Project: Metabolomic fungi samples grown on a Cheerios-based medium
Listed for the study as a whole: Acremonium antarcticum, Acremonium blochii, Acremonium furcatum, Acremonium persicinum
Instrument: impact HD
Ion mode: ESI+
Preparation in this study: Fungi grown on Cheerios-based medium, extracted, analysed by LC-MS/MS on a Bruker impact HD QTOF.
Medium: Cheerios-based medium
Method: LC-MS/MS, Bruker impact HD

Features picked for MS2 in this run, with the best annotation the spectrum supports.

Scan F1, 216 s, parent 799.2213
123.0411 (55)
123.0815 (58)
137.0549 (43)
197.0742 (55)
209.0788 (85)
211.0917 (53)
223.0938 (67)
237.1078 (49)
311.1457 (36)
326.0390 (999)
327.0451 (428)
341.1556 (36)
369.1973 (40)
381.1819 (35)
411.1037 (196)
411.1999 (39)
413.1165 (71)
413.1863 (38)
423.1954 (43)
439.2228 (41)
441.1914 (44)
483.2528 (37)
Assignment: Composition C40H40NaO16+; not identified further. Estimated probability 0.93.
Ranked candidates for C20H20O8 [2M+Na]+: Isomer of aurantionone, COc1c(O)c2c3c(c(C)cc(O)c3c1O)C(=O)C(O)(C(C)(C)C(C)=O)C2=O (6%) | COc1c(O)c2c3c(c(O)cc(C)c3c1O)C(=O)C(O)(C(C)(C)C(C)=O)C2=O (4%) | something else (90%)
Annotated peaks: 223.0938 = C10H16NaO4+

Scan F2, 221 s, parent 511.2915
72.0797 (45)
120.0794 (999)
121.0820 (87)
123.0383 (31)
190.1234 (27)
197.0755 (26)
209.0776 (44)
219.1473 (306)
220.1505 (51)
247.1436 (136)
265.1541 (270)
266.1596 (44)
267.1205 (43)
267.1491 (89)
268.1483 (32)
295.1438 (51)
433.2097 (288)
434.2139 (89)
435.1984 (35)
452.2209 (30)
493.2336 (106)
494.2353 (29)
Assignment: C28H39N4O5+; most likely C28H38N4O5 as [M+H]+. No structure assigned. Estimated probability 0.94.
Ranked candidates for C28H38N4O5 [M+H]+: CC(C)C(N)C(=O)NC(Cc1ccccc1)C(=O)NC(Cc1ccccc1)C(=O)NC(C(=O)O)C(C)C (in silico) (20%) | Bilaid A, CC(C)C(NC(=O)C(N)Cc1ccccc1)C(=O)NC(C(=O)NC(Cc1ccccc1)C(=O)O)C(C)C (5%) | something else (75%)
Annotated peaks: 433.2097 = C26H29N2O4+ loss of C2H10N2O | 295.1438 = C18H19N2O2+ | 267.1491 = C17H19N2O+ | 265.1541 = C14H21N2O3+ | 247.1436 = C14H19N2O2+ | 219.1473 = C13H19N2O+ | 120.0794 = C8H10N+ | 72.0797 = C4H10N+

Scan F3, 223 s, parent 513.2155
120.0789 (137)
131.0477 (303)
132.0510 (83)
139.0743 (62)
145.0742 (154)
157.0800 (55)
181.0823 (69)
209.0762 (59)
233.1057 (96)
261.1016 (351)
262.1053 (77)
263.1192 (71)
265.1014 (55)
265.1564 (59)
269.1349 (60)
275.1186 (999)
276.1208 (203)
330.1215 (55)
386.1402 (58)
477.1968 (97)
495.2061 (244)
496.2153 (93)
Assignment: C29H29N4O5+; most likely C29H28N4O5 as [M+H]+. No structure assigned. Estimated probability 0.94.
Annotated peaks: 330.1215 = C20H16N3O2+ | 275.1186 = C18H15N2O+ | 265.1014 = C21H13+ | 263.1192 = C17H15N2O+ | 261.1016 = C17H13N2O+ | 233.1057 = C16H13N2+ | 139.0743 = C8H11O2+

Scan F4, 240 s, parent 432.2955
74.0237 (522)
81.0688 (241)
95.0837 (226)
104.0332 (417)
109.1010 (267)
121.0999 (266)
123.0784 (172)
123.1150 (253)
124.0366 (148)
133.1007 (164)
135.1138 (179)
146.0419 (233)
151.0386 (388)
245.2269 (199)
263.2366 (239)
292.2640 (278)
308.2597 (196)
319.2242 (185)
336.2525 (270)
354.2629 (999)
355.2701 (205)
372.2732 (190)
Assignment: C22H42NO7+; most likely C22H41NO7 as [M+H]+. No structure assigned. Estimated probability 0.95.
Annotated peaks: 372.2732 = C20H38NO5+ loss of C2H4O2 | 354.2629 = C20H36NO4+ loss of C2H6O3 | 336.2525 = C20H34NO3+ loss of C2H8O4 | 319.2242 = C20H31O3+ | 308.2597 = C19H34NO2+ | 292.2640 = C19H34NO+ | 263.2366 = C18H31O+ | 151.0386 = C8H7O3+ | 133.1007 = C10H13+ | 121.0999 = C9H13+ | 109.1010 = C8H13+ | 104.0332 = C3H6NO3+ | 81.0688 = C6H9+ | 74.0237 = C2H4NO2+

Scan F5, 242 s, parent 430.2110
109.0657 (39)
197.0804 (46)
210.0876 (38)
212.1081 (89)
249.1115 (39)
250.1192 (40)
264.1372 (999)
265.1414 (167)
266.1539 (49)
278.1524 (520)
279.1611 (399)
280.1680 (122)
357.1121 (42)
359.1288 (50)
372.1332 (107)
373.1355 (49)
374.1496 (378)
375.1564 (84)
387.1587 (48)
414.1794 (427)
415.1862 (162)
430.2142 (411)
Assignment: C26H28N3O3+; most likely C26H27N3O3 as [M+H]+. No structure assigned. Estimated probability 0.97.
Annotated peaks: 430.2142 = C26H28N3O3+ (precursor) | 414.1794 = C25H24N3O3+ loss of CH4 | 374.1496 = C22H20N3O3+ loss of C4H8 | 372.1332 = C22H18N3O3+ loss of C4H10 | 280.1680 = C19H22NO+ | 278.1524 = C19H20NO+ | 266.1539 = C18H20NO+ | 264.1372 = C18H18NO+ | 250.1192 = C12H16N3O3+ | 212.1081 = C14H14NO+

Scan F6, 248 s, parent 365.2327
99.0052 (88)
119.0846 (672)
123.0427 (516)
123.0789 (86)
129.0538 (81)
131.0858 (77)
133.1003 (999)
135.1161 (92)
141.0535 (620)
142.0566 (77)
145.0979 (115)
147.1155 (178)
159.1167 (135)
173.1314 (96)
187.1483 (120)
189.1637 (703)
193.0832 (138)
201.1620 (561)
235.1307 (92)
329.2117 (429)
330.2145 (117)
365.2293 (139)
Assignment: C21H33O5+; most likely C21H32O5 as [M+H]+. No structure assigned. Estimated probability 0.95.
Ranked candidates for C21H32O5 [M+H]+: Talarolutin B, CC1CC(=O)C2=C(O1)OC1(C)CCC3C(C)(C)C(O)CC(O)C3(C)C1C2 (31%) | CC1CC(=O)C2=C(O1)OC1(C)C(O)CC3C(C)(C)C(O)CCC3(C)C1C2 (20%) | something else (49%)
Annotated peaks: 365.2293 = C21H33O5+ (precursor) | 329.2117 = C21H29O3+ loss of 2 H2O | 235.1307 = C14H19O3+ | 201.1620 = C15H21+ | 189.1637 = C14H21+ | 187.1483 = C14H19+ | 173.1314 = C13H17+ | 159.1167 = C12H15+ | 147.1155 = C11H15+ | 141.0535 = C7H9O3+ | 135.1161 = C10H15+ | 133.1003 = C10H13+ | 131.0858 = C10H11+ | 129.0538 = C6H9O3+ | 123.0789 = C8H11O+ | 119.0846 = C9H11+

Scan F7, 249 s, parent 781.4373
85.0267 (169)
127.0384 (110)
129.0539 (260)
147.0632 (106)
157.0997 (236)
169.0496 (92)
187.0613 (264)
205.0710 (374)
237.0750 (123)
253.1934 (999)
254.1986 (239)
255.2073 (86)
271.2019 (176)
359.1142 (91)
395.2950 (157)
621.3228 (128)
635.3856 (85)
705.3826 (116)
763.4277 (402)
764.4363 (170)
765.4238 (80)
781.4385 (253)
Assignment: C41H65O14+; most likely C41H64O14 as [M+H]+. No structure assigned. Estimated probability 0.92.
Annotated peaks: 781.4385 = C41H65O14+ (precursor) | 763.4277 = C41H63O13+ loss of H2O | 705.3826 = C38H57O12+ loss of C3H8O2 | 621.3228 = C33H49O11+ | 395.2950 = C27H39O2+ | 359.1142 = C19H19O7+ | 253.1934 = C19H25+ | 237.0750 = C12H13O5+ | 205.0710 = C8H13O6+ | 169.0496 = C8H9O4+ | 157.0997 = C12H13+ | 129.0539 = C6H9O3+ | 127.0384 = C6H7O3+

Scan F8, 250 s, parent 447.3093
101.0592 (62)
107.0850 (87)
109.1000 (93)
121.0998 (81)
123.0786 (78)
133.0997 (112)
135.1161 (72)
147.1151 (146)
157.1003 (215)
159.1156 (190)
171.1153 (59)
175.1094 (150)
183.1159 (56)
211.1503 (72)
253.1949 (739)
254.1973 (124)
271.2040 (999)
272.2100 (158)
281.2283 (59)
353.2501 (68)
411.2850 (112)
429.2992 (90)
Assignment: C27H43O5+; most likely C27H42O5 as [M+H]+. No structure assigned. Estimated probability 0.94.
Annotated peaks: 429.2992 = C27H41O4+ loss of H2O | 411.2850 = C27H39O3+ loss of 2 H2O | 271.2040 = C19H27O+ | 253.1949 = C19H25+ | 183.1159 = C14H15+ | 171.1153 = C13H15+ | 159.1156 = C12H15+ | 157.1003 = C12H13+ | 135.1161 = C10H15+ | 133.0997 = C10H13+ | 121.0998 = C9H13+ | 109.1000 = C8H13+ | 107.0850 = C8H11+ | 101.0592 = C5H9O2+
